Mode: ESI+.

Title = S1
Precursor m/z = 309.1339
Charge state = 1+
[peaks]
309.135 ... 10000 (C16H21O6+ (precursor)) | 291.124 ... 8262 (C16H19O5+) | 245.117 ... 5991 (C15H17O3+) | 263.128 ... 4729 (C15H19O4+) | 273.113 ... 4382 (C16H17O4+) | 203.106 ... 3943 (C13H15O2+)
231.101 ... 3330 (C14H15O3+) | 217.122 ... 3108 (C14H17O2+) | 249.111 ... 2869 (C14H17O4+) | 189.091 ... 2703 (C12H13O2+) | 245.080 ... 2673 (C14H13O4+) | 175.112 ... 2524 (C12H15O+)
123.080 ... 2469 (C8H11O+) | 59.049 ... 2375 (C3H7O+) | 227.106 ... 2340 (C15H15O2+) | 263.092 ... 2277 (C14H15O5+) | 291.160 ... 2205 | 109.065 ... 2051 (C7H9O+)
161.096 ... 2045 (C11H13O+) | 175.075 ... 1897 (C11H11O2+) | 291.088 ... 1840 | 217.087 ... 1776 (C13H13O3+)
$$$$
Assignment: Ion formula C16H21O6+; adduct and structure open. (p = 1.00). Observed at 3.7 min.

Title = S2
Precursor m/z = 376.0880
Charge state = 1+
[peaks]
341.051 ... 10000 (C14H13O10+) | 323.040 ... 6523 (C14H11O9+) | 341.088 ... 5825 | 295.045 ... 5278 (C13H11O8+) | 323.077 ... 5156 | 313.056 ... 4609 (C13H13O9+)
295.082 ... 3430 | 277.035 ... 3362 (C13H9O7+) | 359.061 ... 3162 (C14H15O11+) | 249.039 ... 2830 (C12H9O6+) | 277.071 ... 2397 | 305.066 ... 2380
267.049 ... 2115 (C12H11O7+) | 305.030 ... 1962 (C14H9O8+) | 359.099 ... 1960 | 233.044 ... 1663 (C12H9O5+) | 235.060 ... 1526 (C12H11O5+) | 205.049 ... 1484 (C11H9O4+)
221.045 ... 1392 (C11H9O5+) | 177.055 ... 1248 (C10H9O3+) | 313.092 ... 1141 | 249.076 ... 1132 (C13H13O5+)
$$$$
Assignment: Ion C14H18NO11+, likely [M+NH4]+ of C14H14O11; structure open. (p = 0.99). Observed at 2.2 min.

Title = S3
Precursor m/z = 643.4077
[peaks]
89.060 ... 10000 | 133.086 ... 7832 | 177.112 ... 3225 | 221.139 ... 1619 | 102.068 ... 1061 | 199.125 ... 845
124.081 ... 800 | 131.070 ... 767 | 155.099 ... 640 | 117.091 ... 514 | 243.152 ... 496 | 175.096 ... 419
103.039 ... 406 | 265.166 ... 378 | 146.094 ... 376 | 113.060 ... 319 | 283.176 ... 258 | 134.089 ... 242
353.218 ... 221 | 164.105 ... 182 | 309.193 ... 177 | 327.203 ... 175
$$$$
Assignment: No annotation. Observed at 4.3 min.

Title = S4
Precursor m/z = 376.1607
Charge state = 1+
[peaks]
323.113 ... 10000 (C16H19O7+) | 341.124 ... 9316 (C16H21O8+) | 341.087 ... 7446 | 295.118 ... 5811 (C15H19O6+) | 295.082 ... 5332 (C14H15O7+) | 277.108 ... 5010 (C15H17O5+)
323.076 ... 4524 | 305.102 ... 4387 (C16H17O6+) | 313.092 ... 4109 (C14H17O8+) | 359.096 ... 2563 | 277.071 ... 2510 (C14H13O6+) | 259.097 ... 2357 (C15H15O4+)
359.134 ... 2295 (C16H23O9+) | 313.129 ... 2235 (C15H21O7+) | 249.076 ... 2217 (C13H13O5+) | 249.112 ... 2170 (C14H17O4+) | 231.102 ... 2108 (C14H15O3+) | 267.087 ... 2024 (C13H15O6+)
235.097 ... 1979 (C13H15O4+) | 281.103 ... 1864 (C14H17O6+) | 323.150 ... 1814 | 253.107 ... 1588 (C13H17O5+)
$$$$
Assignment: Ion C16H26NO9+, likely [M+NH4]+ of C16H22O9; structure open. (p = 0.97). Observed at 3.2 min.

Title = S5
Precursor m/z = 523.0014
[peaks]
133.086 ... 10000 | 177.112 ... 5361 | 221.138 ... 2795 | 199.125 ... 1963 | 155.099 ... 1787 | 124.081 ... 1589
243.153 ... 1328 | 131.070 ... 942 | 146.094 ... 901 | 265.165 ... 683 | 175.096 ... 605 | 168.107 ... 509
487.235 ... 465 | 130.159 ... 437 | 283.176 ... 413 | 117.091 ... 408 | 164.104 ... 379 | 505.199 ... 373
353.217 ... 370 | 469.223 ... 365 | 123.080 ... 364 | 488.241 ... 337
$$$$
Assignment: No annotation. Observed at 4.4 min.

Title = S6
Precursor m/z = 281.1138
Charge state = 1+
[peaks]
281.115 ... 10000 (C13H17N2O5+ (precursor)) | 263.104 ... 1614 (C13H15N2O4+) | 263.066 ... 1270 | 263.139 ... 728 | 235.071 ... 474 (C11H11N2O4+) | 245.094 ... 462 (C13H13N2O3+)
219.079 ... 376 | 235.109 ... 372 (C12H15N2O3+) | 191.083 ... 367 (C10H11N2O2+) | 264.085 ... 345 (C13H14NO5+) | 219.113 ... 343 (C12H15N2O2+) | 217.133 ... 336
189.053 ... 326 | 237.123 ... 304 (C12H17N2O3+) | 221.094 ... 301 (C11H13N2O3+) | 232.121 ... 275 | 237.088 ... 259 (C11H13N2O4+) | 245.054 ... 259
245.129 ... 238 | 163.075 ... 199 (C10H11O2+) | 217.051 ... 198 (C12H9O4+) | 161.060 ... 194 (C10H9O2+)
$$$$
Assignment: Ion formula C13H17N2O5+; adduct and structure open. (p = 1.00). Observed at 2.2 min.

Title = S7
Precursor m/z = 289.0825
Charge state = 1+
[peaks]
289.082 ... 10000 (C14H13N2O5+ (precursor)) | 271.071 ... 7612 (C14H11N2O4+) | 227.082 ... 980 (C13H11N2O2+) | 225.076 ... 738 | 253.071 ... 716 | 179.070 ... 609 (C10H11O3+)
207.066 ... 546 (C11H11O4+) | 271.106 ... 511 | 184.075 ... 410 (C12H10NO+) | 254.109 ... 387 | 137.060 ... 381 (C8H9O2+) | 163.075 ... 363 (C10H11O2+)
151.076 ... 343 | 165.054 ... 326 (C9H9O3+) | 235.060 ... 323 (C12H11O5+) | 272.119 ... 319 | 197.080 ... 317 | 245.092 ... 260
111.044 ... 259 | 99.044 ... 255 | 95.049 ... 253 | 272.084 ... 253
$$$$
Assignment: Ion formula C14H13N2O5+; adduct and structure open. (p = 0.95). Observed at 2.8 min.

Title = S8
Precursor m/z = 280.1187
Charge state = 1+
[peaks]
280.119 ... 10000 (C14H18NO5+ (precursor)) | 262.108 ... 651 (C14H16NO4+) | 262.073 ... 514 | 234.076 ... 380 (C12H12NO4+) | 149.024 ... 363 (C8H5O3+) | 199.060 ... 334 (C9H11O5+)
245.067 ... 308 | 220.097 ... 275 (C12H14NO3+) | 218.118 ... 269 (C13H16NO2+) | 206.081 ... 260 (C11H12NO3+) | 150.027 ... 256 | 227.056 ... 232
216.101 ... 223 (C13H14NO2+) | 234.112 ... 214 (C13H16NO3+) | 216.066 ... 199 (C12H10NO3+) | 263.073 ... 181 | 244.098 ... 180 (C14H14NO3+) | 190.087 ... 179 (C11H12NO2+)
217.070 ... 178 | 227.091 ... 177 (C11H15O5+) | 153.055 ... 171 (C8H9O3+) | 263.103 ... 155
$$$$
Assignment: Ion formula C14H18NO5+; adduct and structure open. (p = 1.00). Observed at 2.2 min.

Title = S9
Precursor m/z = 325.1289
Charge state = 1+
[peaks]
307.119 ... 10000 (C16H19O6+) | 261.113 ... 7788 (C15H17O4+) | 87.044 ... 6382 (C4H7O2+) | 325.130 ... 6221 (C16H21O7+ (precursor)) | 289.108 ... 5503 (C16H17O5+) | 279.123 ... 4902 (C15H19O5+)
243.102 ... 3650 (C15H15O3+) | 219.102 ... 3564 (C13H15O3+) | 215.107 ... 3538 (C14H15O2+) | 233.117 ... 3386 (C14H17O3+) | 201.091 ... 3364 (C13H13O2+) | 173.096 ... 2776 (C12H13O+)
247.096 ... 2725 (C14H15O4+) | 307.156 ... 2644 | 191.107 ... 2603 (C12H15O2+) | 109.065 ... 2566 (C7H9O+) | 265.108 ... 2507 (C14H17O5+) | 289.144 ... 2428
261.077 ... 2362 (C14H13O5+) | 187.111 ... 2230 (C13H15O+) | 307.083 ... 2202 | 189.091 ... 2191 (C12H13O2+)
$$$$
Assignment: Ion formula C16H21O7+; adduct and structure open. Possibly formed in the source. (p = 1.00). Observed at 3.5 min.

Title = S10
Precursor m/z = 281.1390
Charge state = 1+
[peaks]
281.138 ... 10000 (C15H21O5+ (precursor)) | 263.128 ... 6655 (C15H19O4+) | 235.133 ... 4968 (C14H19O3+) | 217.123 ... 4470 (C14H17O2+) | 245.117 ... 2834 (C15H17O3+) | 221.117 ... 2676 (C13H17O3+)
175.112 ... 2646 (C12H15O+) | 193.122 ... 2150 (C12H17O2+) | 203.107 ... 1901 (C13H15O2+) | 109.065 ... 1868 (C7H9O+) | 189.127 ... 1853 (C13H17O+) | 123.080 ... 1632 (C8H11O+)
161.096 ... 1429 (C11H13O+) | 119.086 ... 1368 (C9H11+) | 111.044 ... 1267 (C6H7O2+) | 107.086 ... 1262 (C8H11+) | 177.091 ... 1248 (C11H13O2+) | 133.101 ... 1135 (C10H13+)
151.076 ... 1108 (C9H11O2+) | 99.044 ... 1066 (C5H7O2+) | 171.117 ... 1060 (C13H15+) | 135.080 ... 1005 (C9H11O+)
$$$$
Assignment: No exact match. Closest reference: Damsin, C=C1C(=O)OC2C1CCC(C)C1CCC(=O)C12C ([M+H]+ 249.1485), shifted by +31.9898 (+O2). (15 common, 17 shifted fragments) Ion C15H21O5+, neutral C15H20O5. The formula is firmer than the structure. Observed at 4.2 min.

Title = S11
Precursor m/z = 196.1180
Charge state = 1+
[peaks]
73.028 ... 10000 (C3H5O2+) | 113.964 ... 3904 | 178.086 ... 2717 | 131.974 ... 2173 | 89.060 ... 2136 (C4H9O2+) | 150.091 ... 1530
151.096 ... 1370 (C6H15O4+) | 178.049 ... 1019 | 168.102 ... 824 | 179.092 ... 721 (C7H15O5+) | 150.054 ... 591 | 90.063 ... 580
72.937 ... 493 | 133.086 ... 435 (C6H13O3+) | 154.086 ... 390 | 137.060 ... 388 | 90.948 ... 360 | 136.076 ... 347
122.060 ... 335 | 168.065 ... 322 | 151.077 ... 271 | 134.089 ... 250
$$$$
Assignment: Ion C7H18NO5+, likely [M+NH4]+ of C7H14O5; structure open. Class: Carboxylic acids and derivatives. (p = 0.99). Observed at 2.7 min.
Chance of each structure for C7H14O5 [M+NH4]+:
2-[2-(2-hydroxyethoxy)ethoxy]ethyl formate, O=COCCOCCOCCO 44%
something else 56%

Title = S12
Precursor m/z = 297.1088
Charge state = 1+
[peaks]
297.109 ... 10000 (C13H17N2O6+ (precursor)) | 279.098 ... 5117 (C13H15N2O5+) | 279.134 ... 1533 | 233.043 ... 1362 (C12H9O5+) | 251.053 ... 1273 (C12H11O6+) | 205.049 ... 1235 (C11H9O4+)
279.056 ... 1127 | 261.090 ... 975 | 251.106 ... 927 | 280.083 ... 792 (C13H14NO6+) | 261.123 ... 792 | 177.054 ... 777 (C10H9O3+)
161.060 ... 757 (C10H9O2+) | 235.110 ... 752 | 189.054 ... 721 (C11H9O3+) | 234.076 ... 710 (C12H12NO4+) | 191.034 ... 659 (C10H7O4+) | 262.072 ... 642 (C13H12NO5+)
252.086 ... 619 (C12H14NO5+) | 261.045 ... 557 | 223.061 ... 502 (C11H11O5+) | 163.075 ... 493 (C10H11O2+)
$$$$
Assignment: Ion formula C13H17N2O6+; adduct and structure open. (p = 0.98). Observed at 2.4 min.

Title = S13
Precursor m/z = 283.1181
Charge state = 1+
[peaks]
283.117 ... 10000 (C14H19O6+ (precursor)) | 237.112 ... 6724 (C13H17O4+) | 265.106 ... 6431 (C14H17O5+) | 211.060 ... 6167 (C10H11O5+) | 219.102 ... 5864 (C13H15O3+) | 195.101 ... 5796 (C11H15O3+)
177.091 ... 3889 (C11H13O2+) | 247.096 ... 3708 (C14H15O4+) | 191.106 ... 3679 (C12H15O2+) | 205.086 ... 2727 (C12H13O3+) | 265.143 ... 2305 | 247.132 ... 2202
223.096 ... 2168 (C12H15O4+) | 149.096 ... 2124 (C10H13O+) | 123.081 ... 2037 (C8H11O+) | 201.091 ... 1877 (C13H13O2+) | 173.096 ... 1868 (C12H13O+) | 139.075 ... 1848 (C8H11O2+)
209.117 ... 1819 (C12H17O3+) | 109.065 ... 1770 (C7H9O+) | 219.137 ... 1754 | 111.044 ... 1680 (C6H7O2+)
$$$$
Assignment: Ion C14H19O6+, likely [M+H]+ of C14H18O6; structure open. (p = 0.70). Observed at 3.6 min.
Chance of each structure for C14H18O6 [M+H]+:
CC1CCC2C(=O)C(=O)OC3OC4(C)CCC1C32OO4 41%
CC1C(=O)OC2OC3(C)CCC4CC(=O)CC1C42OO3 3%
something else 56%

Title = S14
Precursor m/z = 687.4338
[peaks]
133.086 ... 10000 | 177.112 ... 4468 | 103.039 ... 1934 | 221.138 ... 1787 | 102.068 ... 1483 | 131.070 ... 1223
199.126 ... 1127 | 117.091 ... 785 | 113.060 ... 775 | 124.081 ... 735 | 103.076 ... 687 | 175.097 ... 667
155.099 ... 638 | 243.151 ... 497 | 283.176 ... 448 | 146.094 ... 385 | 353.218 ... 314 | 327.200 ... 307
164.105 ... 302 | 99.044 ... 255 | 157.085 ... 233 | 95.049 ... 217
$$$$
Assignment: No annotation. Observed at 4.4 min.

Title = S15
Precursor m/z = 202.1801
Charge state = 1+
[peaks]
202.180 ... 10000 (C11H24NO2+ (precursor)) | 102.092 ... 2988 (C5H12NO+) | 62.060 ... 1062 (C2H8NO+) | 85.065 ... 190 (C5H9O+) | 123.117 ... 169 (C9H15+) | 146.118 ... 118 (C7H16NO2+)
57.070 ... 73 | 142.086 ... 55 | 84.081 ... 53 (C5H10N+ tetrahydropyridinium (piperidine type)) | 81.070 ... 51 (C6H9+)
$$$$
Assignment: Putatively 4-Hydroxy-1-(2-hydroxyethyl)-2,2,6,6-tetramethylpiperidine (C11H23NO2, [M+H]+): CC1(C)CC(O)CC(C)(C)N1CCO. Observed at 1.7 min.

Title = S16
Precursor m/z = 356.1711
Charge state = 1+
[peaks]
321.134 ... 10000 (C17H21O6+) | 339.144 ... 6694 (C17H23O7+) | 59.049 ... 6357 (C3H7O+) | 275.128 ... 5049 (C16H19O4+) | 303.123 ... 4348 (C17H19O5+) | 293.139 ... 4272 (C16H21O5+)
321.171 ... 3318 | 74.097 ... 2922 | 117.091 ... 2612 (C6H13O2+) | 303.160 ... 2441 | 89.060 ... 2421 (C4H9O2+) | 356.171 ... 2108 (C17H26NO7+ (precursor))
257.117 ... 1912 (C16H17O3+) | 229.123 ... 1740 (C15H17O2+) | 247.133 ... 1686 (C15H19O3+) | 261.113 ... 1594 (C15H17O4+) | 321.097 ... 1573 | 233.118 ... 1528 (C14H17O3+)
339.181 ... 1368 | 215.107 ... 1323 (C14H15O2+) | 339.107 ... 1300 | 279.123 ... 1188 (C15H19O5+)
$$$$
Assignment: Ion formula C17H26NO7+; adduct and structure open. (p = 1.00). Observed at 4.0 min.

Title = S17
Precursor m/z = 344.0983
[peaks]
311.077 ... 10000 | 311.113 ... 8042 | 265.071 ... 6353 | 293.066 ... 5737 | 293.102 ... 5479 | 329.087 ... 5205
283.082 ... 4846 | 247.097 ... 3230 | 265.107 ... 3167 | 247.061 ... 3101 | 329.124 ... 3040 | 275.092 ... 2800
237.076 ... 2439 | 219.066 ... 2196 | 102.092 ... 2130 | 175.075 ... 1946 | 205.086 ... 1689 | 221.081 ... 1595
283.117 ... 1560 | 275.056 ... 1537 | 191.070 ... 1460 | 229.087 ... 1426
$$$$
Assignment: Unassigned. Observed at 2.8 min.

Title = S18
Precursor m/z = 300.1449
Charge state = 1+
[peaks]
237.112 ... 10000 (C13H17O4+) | 283.118 ... 8799 (C14H19O6+) | 265.107 ... 8081 (C14H17O5+) | 219.102 ... 5200 (C13H15O3+) | 265.144 ... 3831 | 195.101 ... 3494 (C11H15O3+)
177.091 ... 2776 (C11H13O2+) | 247.097 ... 2744 (C14H15O4+) | 283.154 ... 2218 | 247.133 ... 2213 | 179.070 ... 2200 (C10H11O3+) | 219.137 ... 2080
123.081 ... 1860 (C8H11O+) | 191.107 ... 1842 (C12H15O2+) | 113.060 ... 1622 (C6H9O2+) | 300.145 ... 1407 (C14H22NO6+ (precursor)) | 111.044 ... 1283 (C6H7O2+) | 149.096 ... 1163 (C10H13O+)
74.097 ... 1106 | 175.112 ... 1026 (C12H15O+) | 223.097 ... 958 (C12H15O4+) | 109.065 ... 858 (C7H9O+)
$$$$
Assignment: Ion C14H22NO6+, likely [M+NH4]+ of C14H18O6; structure open. (p = 1.00). Observed at 4.1 min.

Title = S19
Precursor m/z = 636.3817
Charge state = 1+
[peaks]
73.028 ... 10000 (C3H5O2+) | 89.060 ... 9219 (C4H9O2+) | 133.086 ... 5625 (C6H13O3+) | 177.112 ... 2101 (C8H17O4+) | 87.044 ... 1960 (C4H7O2+) | 103.039 ... 1323 (C4H7O3+)
117.055 ... 966 (C5H9O3+) | 205.107 ... 870 (C9H17O5+) | 59.049 ... 721 (C3H7O+) | 131.070 ... 511 (C6H11O3+) | 636.382 ... 431 (C27H58NO15+ (precursor)) | 117.091 ... 387
103.076 ... 334 | 73.065 ... 290 | 283.178 ... 286 | 583.245 ... 284 | 95.049 ... 283 | 601.192 ... 278
249.132 ... 238 | 221.139 ... 231 | 107.071 ... 216 | 99.044 ... 199
$$$$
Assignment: Ion C27H58NO15+, likely [M+NH4]+ of C27H54O15; structure open. Class: Carboxylic acids and derivatives. (p = 0.97). Observed at 4.0 min.
Chance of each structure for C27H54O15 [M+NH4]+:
O=C(O)CCOCCOCCOCCOCCOCCOCCOCCOCCOCCOCCOCCOCCO 16%
O=COCCOCCOCCOCCOCCOCCOCCOCCOCCOCCOCCOCCOCCO (in silico) 11%
COC(=O)COCCOCCOCCOCCOCCOCCOCCOCCOCCOCCOCCOCCO 7%
something else 66%

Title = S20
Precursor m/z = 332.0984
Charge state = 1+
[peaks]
297.061 ... 10000 (C13H13O8+) | 251.055 ... 4590 (C12H11O6+) | 279.051 ... 4441 (C13H11O7+) | 315.072 ... 4150 (C13H15O9+) | 269.066 ... 3809 (C12H13O7+) | 205.050 ... 2605 (C11H9O4+)
233.045 ... 2583 (C12H9O5+) | 297.097 ... 2473 | 296.077 ... 2379 (C13H14NO7+) | 314.089 ... 2288 (C13H16NO8+) | 279.087 ... 2218 | 223.060 ... 2089 (C11H11O5+)
261.041 ... 1394 (C13H9O6+) | 189.055 ... 1387 (C11H9O3+) | 268.080 ... 1381 (C12H14NO6+) | 315.107 ... 1355 | 251.091 ... 1326 | 207.065 ... 1270 (C11H11O4+)
161.060 ... 1236 (C10H9O2+) | 177.055 ... 1118 (C10H9O3+) | 233.081 ... 938 | 179.071 ... 915 (C10H11O3+)
$$$$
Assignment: Ion formula C13H18NO9+; adduct and structure open. (p = 0.91). Observed at 2.2 min.

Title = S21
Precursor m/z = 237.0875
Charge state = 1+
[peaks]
237.088 ... 10000 (C11H13N2O4+ (precursor)) | 219.076 ... 3389 (C11H11N2O3+) | 201.066 ... 768 (C11H9N2O2+) | 219.113 ... 725 | 209.093 ... 564 (C10H13N2O3+) | 119.070 ... 474
137.081 ... 453 | 71.049 ... 404 (C4H7O+) | 191.083 ... 386 (C10H11N2O2+) | 101.024 ... 318 (C4H5O3+) | 193.096 ... 315 (C10H13N2O2+) | 175.087 ... 286 (C10H11N2O+)
138.055 ... 243 (C7H8NO2+) | 101.060 ... 231 (C5H9O2+) | 219.040 ... 225 | 220.059 ... 222 (C11H10NO4+) | 83.049 ... 220 (C5H7O+) | 191.032 ... 199
191.119 ... 150 | 192.065 ... 143 (C10H10NO3+) | 163.075 ... 131 | 163.087 ... 124
$$$$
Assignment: Ion formula C11H13N2O4+; adduct and structure open. (p = 1.00). Observed at 2.3 min.

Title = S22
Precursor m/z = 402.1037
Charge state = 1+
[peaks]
367.067 ... 10000 (C16H15O10+) | 349.056 ... 6880 (C16H13O9+) | 321.061 ... 4990 (C15H13O8+) | 385.073 ... 4082 | 339.071 ... 3020 (C15H15O9+) | 303.050 ... 2886 (C15H11O7+)
367.104 ... 2717 | 349.093 ... 2703 | 331.045 ... 2183 (C16H11O8+) | 275.055 ... 1958 (C14H11O6+) | 303.087 ... 1814 | 384.098 ... 1534
231.065 ... 1508 (C13H11O4+) | 331.081 ... 1471 | 259.061 ... 1449 (C14H11O5+) | 293.066 ... 1437 (C14H13O7+) | 321.099 ... 1392 | 257.045 ... 1349 (C14H9O5+)
366.084 ... 1294 (C16H16NO9+) | 385.115 ... 1192 | 247.061 ... 1142 (C13H11O5+) | 277.072 ... 1066 (C14H13O6+)
$$$$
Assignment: Ion C16H20NO11+, likely [M+NH4]+ of C16H16O11; structure open. (p = 0.96). Observed at 2.3 min.

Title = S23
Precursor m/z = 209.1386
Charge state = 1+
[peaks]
89.060 ... 10000 (C4H9O2+) | 59.049 ... 3364 (C3H7O+) | 163.075 ... 3127 | 103.076 ... 1797 (C5H11O2+) | 135.081 ... 1780 | 149.060 ... 1702
191.066 ... 1644 | 121.065 ... 1575 (C8H9O+) | 133.086 ... 1527 (C6H13O3+) | 191.119 ... 1174 | 191.085 ... 1094 | 149.096 ... 1036
93.070 ... 989 (C7H9+) | 87.044 ... 961 (C4H7O2+) | 167.069 ... 856 | 107.086 ... 847 (C8H11+) | 163.039 ... 792 | 109.065 ... 760 (C7H9O+)
181.084 ... 740 | 84.960 ... 731 | 167.082 ... 729 | 103.039 ... 717 (C4H7O3+)
$$$$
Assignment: Ion C9H21O5+, likely [M+H]+ of C9H20O5; structure open. Class: Organooxygen compounds. (p = 0.93). Observed at 2.8 min.
Chance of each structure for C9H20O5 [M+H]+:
2-[2-[2-(2-hydroxyethoxy)ethoxy]ethoxy]propan-1-ol, CC(CO)OCCOCCOCCO (in silico) 5%
1-[2-[2-(2-hydroxyethoxy)ethoxy]ethoxy]propan-1-ol, CCC(O)OCCOCCOCCO 5%
3-[2-[2-(2-hydroxyethoxy)ethoxy]ethoxy]propan-1-ol, OCCCOCCOCCOCCO (in silico) 3%
something else 87%

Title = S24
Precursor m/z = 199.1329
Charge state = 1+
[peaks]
113.060 ... 10000 (C6H9O2+) | 199.133 ... 1151 (C11H19O3+ (precursor)) | 136.120 ... 1036 | 153.147 ... 931 | 69.070 ... 880 (C5H9+) | 154.131 ... 475
85.065 ... 446 (C5H9O+) | 158.154 ... 404 | 97.065 ... 337 | 123.081 ... 327 | 135.117 ... 308 | 171.158 ... 291
131.070 ... 277 | 93.070 ... 274 | 70.073 ... 260 | 81.070 ... 252 | 107.086 ... 251 | 95.086 ... 246
108.089 ... 238 | 111.081 ... 202 | 181.122 ... 187 | 121.101 ... 182
$$$$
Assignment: Ion formula C11H19O3+; adduct and structure open. (p = 0.97). Observed at 4.3 min.

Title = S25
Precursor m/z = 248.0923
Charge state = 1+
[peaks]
248.092 ... 10000 (C13H14NO4+ (precursor)) | 230.081 ... 6616 (C13H12NO3+) | 185.081 ... 2568 | 213.076 ... 1864 | 231.087 ... 1214 | 157.086 ... 1158
167.070 ... 964 (C9H11O3+) | 139.075 ... 917 (C8H11O2+) | 213.112 ... 701 | 125.060 ... 680 (C7H9O2+) | 202.085 ... 651 (C12H12NO2+) | 195.065 ... 496 (C10H11O4+)
97.065 ... 449 (C6H9O+) | 155.070 ... 429 (C8H11O3+) | 230.046 ... 376 | 153.091 ... 371 | 195.102 ... 370 | 171.101 ... 320
111.081 ... 309 (C7H11O+) | 123.081 ... 305 (C8H11O+) | 230.119 ... 288 | 177.091 ... 276 (C11H13O2+)
$$$$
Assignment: Ion formula C13H14NO4+; adduct and structure open. (p = 0.93). Observed at 2.8 min.

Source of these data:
Study organism: Cyanobacteria
Acquired on: Q Exactive
Study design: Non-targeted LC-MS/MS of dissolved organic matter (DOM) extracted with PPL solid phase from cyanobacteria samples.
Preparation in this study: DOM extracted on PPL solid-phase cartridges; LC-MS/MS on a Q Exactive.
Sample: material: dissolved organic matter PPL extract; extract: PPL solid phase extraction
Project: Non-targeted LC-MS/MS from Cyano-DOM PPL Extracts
